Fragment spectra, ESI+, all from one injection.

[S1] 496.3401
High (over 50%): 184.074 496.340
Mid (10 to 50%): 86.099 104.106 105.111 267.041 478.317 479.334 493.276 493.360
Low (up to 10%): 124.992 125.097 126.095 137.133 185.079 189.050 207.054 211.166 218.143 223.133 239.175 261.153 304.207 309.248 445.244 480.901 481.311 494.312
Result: [M+H]+ of LPC 16:0, C24H50NO7P (rule-based lipid annotation). The spectrum gives chain length, not branching or attachment site. Observed at 6.1 min.
Fragment ions: 104.106 C5H14NO+ | 125.097 C8H13O+ | 137.133 C10H17+ | 184.074 C5H15NO4P+ | 223.133 C13H19O3+ | 496.340 C24H51NO7P+ precursor

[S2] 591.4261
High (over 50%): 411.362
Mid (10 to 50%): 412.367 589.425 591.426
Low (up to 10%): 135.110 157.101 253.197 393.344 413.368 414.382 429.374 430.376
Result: Ion C35H59O7+, likely [M+H]+ of C35H58O7; structure open. Observed at 7.1 min.
Possible structures for C35H58O7 [M+H]+ (probability): CCC(CCC(C)C1CCC2C3C(=O)C=C4CC(OC5OC(CO)C(O)C(O)C5O)CCC4(C)C3CCC12C)C(C)C (47%) | something else (53%)
Fragment ions: 411.362 C29H47O+ | 429.374 C29H49O2+ | 591.426 C35H59O7+ precursor

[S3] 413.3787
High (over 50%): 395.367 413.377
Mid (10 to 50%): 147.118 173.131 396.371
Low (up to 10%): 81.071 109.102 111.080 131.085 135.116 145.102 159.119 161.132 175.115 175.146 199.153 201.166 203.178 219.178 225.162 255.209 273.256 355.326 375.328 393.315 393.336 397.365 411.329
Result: Composition C29H49O+; not identified further. Observed at 7.7 min.
Possible structures for C29H48O [M+H]+ (probability): 24-Methylenelophenol, C=C(CCC(C)C1CCC2C3=CCC4C(C)C(O)CCC4(C)C3CCC21C)C(C)C (16%) | CCC(CCC(C)C1CCC2C3CC=C4CCCC(O)C4(C)C3CCC12C)=C(C)C (6%) | something else (78%)
Fragment ions: 109.102 C8H13+ | 111.080 C7H11O+ | 131.085 C10H11+ | 135.116 C10H15+ | 145.102 C11H13+ | 161.132 C12H17+ | 173.131 C13H17+ | 255.209 C19H27+ | 395.367 C29H47+ (loss of H2O) | 413.377 C29H49O+ precursor

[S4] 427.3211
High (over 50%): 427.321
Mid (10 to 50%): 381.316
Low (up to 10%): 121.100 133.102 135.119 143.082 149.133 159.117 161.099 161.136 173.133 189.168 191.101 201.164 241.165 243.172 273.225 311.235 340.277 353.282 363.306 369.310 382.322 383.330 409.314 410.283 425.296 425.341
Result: Composition C28H43O3+; not identified further. Observed at 7.0 min.
Fragment ions: 121.100 C9H13+ | 149.133 C11H17+ | 159.117 C12H15+ | 173.133 C13H17+ | 201.164 C15H21+ | 353.282 C25H37O+ (loss of C3H6O2) | 381.316 C27H41O+ (loss of CH2O2) | 382.322 C27H42O+• | 383.330 C27H43O+ (loss of CO2) | 427.321 C28H43O3+ precursor

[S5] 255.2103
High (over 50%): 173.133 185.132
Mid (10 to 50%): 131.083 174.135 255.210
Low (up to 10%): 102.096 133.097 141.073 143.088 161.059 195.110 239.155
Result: Composition C19H27+; not identified further. Possibly formed in the source. Observed at 6.3 min.
Fragment ions: 173.133 C13H17+ (loss of C6H10) | 185.132 C14H17+ (loss of C5H10) | 255.210 C19H27+ precursor

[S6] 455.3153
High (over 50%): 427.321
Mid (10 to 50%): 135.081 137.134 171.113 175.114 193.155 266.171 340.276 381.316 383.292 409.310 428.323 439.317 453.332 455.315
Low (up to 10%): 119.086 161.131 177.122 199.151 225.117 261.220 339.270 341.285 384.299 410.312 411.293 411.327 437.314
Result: Composition C29H43O4+; not identified further. Observed at 6.2 min.
Fragment ions: 119.086 C9H11+ | 135.081 C9H11O+ | 261.220 C18H29O+ | 340.276 C24H36O+• | 341.285 C24H37O+ | 381.316 C27H41O+ (loss of C2H2O3) | 383.292 C26H39O2+ (loss of C3H4O2) | 409.310 C28H41O2+ (loss of CH2O2) | 427.321 C28H43O3+ (loss of CO) | 455.315 C29H43O4+ precursor

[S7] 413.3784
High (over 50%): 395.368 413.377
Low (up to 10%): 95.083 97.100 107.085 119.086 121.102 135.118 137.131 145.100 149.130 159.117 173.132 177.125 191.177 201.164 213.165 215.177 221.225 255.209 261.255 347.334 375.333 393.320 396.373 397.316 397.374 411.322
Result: Composition C29H49O+; not identified further. Likely class: Steroids and steroid derivatives. Observed at 7.7 min.
Possible structures for C29H48O [M+H]+ (probability): 24-Methylenelophenol, C=C(CCC(C)C1CCC2C3=CCC4C(C)C(O)CCC4(C)C3CCC21C)C(C)C (20%) | CC(C)CCCC(C)C1CCC2C3=CC=C4C(C)(C)C(O)CCC4(C)C3CCC21C (12%) | CC(C)CCCC(C)C1CCC2C3=CC=C4CCC(O)CCC4(C)C(CCC21C)C3 (4%) | something else (64%)
Fragment ions: 97.100 C7H13+ | 107.085 C8H11+ | 119.086 C9H11+ | 121.102 C9H13+ | 137.131 C10H17+ | 159.117 C12H15+ | 173.132 C13H17+ | 201.164 C15H21+ | 221.225 C16H29+ | 255.209 C19H27+ | 395.368 C29H47+ (loss of H2O) | 413.377 C29H49O+ precursor

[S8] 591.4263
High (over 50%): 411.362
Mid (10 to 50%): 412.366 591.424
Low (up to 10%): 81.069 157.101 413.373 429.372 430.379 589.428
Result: Ion C35H59O7+, likely [M+H]+ of C35H58O7; structure open. Observed at 7.0 min.
Possible structures for C35H58O7 [M+H]+ (probability): CCC(CCC(C)C1CCC2C3C(=O)C=C4CC(OC5OC(CO)C(O)C(O)C5O)CCC4(C)C3CCC12C)C(C)C (47%) | something else (53%)
Fragment ions: 411.362 C29H47O+ | 429.372 C29H49O2+ | 591.424 C35H59O7+ precursor

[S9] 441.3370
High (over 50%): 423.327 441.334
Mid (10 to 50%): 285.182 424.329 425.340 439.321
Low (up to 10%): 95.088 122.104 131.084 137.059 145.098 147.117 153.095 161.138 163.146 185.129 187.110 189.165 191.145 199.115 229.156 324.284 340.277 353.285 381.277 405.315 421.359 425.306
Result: Composition C29H45O3+; not identified further. Observed at 7.2 min.
Fragment ions: 137.059 C8H9O2+ | 147.117 C11H15+ | 187.110 C13H15O+ | 353.285 C25H37O+ (loss of C4H8O2) | 381.277 C26H37O2+ (loss of C3H8O) | 405.315 C29H41O+ (loss of 2 H2O) | 423.327 C29H43O2+ (loss of H2O) | 425.306 C28H41O3+ (loss of CH4) | 441.334 C29H45O3+ precursor

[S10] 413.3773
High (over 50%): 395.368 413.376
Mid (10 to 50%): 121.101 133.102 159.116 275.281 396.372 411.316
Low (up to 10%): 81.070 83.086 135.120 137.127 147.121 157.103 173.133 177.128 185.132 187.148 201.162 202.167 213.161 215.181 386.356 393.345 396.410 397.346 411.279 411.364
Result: Composition C29H49O+; not identified further. Observed at 7.7 min.
Fragment ions: 81.070 C6H9+ | 83.086 C6H11+ | 121.101 C9H13+ | 133.102 C10H13+ | 159.116 C12H15+ | 177.128 C12H17O+ | 185.132 C14H17+ | 187.148 C14H19+ | 395.368 C29H47+ (loss of H2O) | 397.346 C28H45O+ (loss of CH4) | 413.376 C29H49O+ precursor

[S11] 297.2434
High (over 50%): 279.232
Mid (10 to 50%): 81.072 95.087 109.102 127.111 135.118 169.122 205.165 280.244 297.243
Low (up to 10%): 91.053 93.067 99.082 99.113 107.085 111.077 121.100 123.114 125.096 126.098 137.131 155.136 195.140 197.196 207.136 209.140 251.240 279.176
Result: Composition C18H33O3+; not identified further. Observed at 6.1 min.
Fragment ions: 107.085 C8H11+ | 121.100 C9H13+ | 125.096 C8H13O+ | 127.111 C8H15O+ | 169.122 C10H17O2+ | 279.232 C18H31O2+ (loss of H2O) | 297.243 C18H33O3+ precursor
